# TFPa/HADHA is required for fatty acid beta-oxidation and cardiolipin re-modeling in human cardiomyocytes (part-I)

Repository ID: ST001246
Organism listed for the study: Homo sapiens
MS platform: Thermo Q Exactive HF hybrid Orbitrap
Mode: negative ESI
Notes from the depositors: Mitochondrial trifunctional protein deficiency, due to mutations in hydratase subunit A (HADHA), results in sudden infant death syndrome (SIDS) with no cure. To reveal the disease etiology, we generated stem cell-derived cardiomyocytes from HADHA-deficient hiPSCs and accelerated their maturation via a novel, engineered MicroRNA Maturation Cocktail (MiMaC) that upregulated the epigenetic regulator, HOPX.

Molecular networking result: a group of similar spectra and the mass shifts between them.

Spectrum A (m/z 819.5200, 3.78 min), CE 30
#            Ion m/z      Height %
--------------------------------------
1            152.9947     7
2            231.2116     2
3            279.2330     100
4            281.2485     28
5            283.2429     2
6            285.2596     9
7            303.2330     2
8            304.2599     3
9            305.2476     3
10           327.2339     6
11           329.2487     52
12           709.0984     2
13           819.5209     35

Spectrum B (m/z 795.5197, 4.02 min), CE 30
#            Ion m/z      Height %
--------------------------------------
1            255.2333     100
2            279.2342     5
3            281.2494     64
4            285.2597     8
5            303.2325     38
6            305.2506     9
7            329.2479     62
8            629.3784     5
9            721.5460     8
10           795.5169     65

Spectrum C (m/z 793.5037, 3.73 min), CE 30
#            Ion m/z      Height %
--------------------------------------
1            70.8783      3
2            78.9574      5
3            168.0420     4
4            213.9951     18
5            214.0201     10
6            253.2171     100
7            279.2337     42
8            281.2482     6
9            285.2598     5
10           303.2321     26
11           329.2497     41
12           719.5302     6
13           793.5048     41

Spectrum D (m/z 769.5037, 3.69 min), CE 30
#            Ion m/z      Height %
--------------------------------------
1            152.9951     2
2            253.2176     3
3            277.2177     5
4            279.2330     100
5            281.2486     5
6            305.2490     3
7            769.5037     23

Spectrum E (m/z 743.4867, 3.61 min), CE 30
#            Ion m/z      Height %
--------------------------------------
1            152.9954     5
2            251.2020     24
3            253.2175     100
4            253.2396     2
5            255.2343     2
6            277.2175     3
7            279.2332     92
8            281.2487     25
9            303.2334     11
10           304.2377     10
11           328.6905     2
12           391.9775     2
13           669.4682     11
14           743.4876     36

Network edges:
A vs B: delta m/z 24.0003, +C2
A vs E: delta m/z 76.0333, +C6H4
A vs D: delta m/z 50.0163, +C4H2
A vs C: delta m/z 26.0163, +C2H2

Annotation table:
A: phosphatidylglycerol (or its isomer BMP); PG 18:2_22:5; C46H77O10P; [M-H]-.
B: Ion formula probably C44H76O10P-.
E: Level 3: PG 16:1_18:2 | C40H73O10P | [M-H]-. Double-bond positions are not determined.
D: Level 3: PG 18:2_18:2 | C42H75O10P | [M-H]-.
C: C44H74O10P-; most likely C44H75O10P as [M-H]-. No structure assigned. Likely class: Glycerophospholipids.
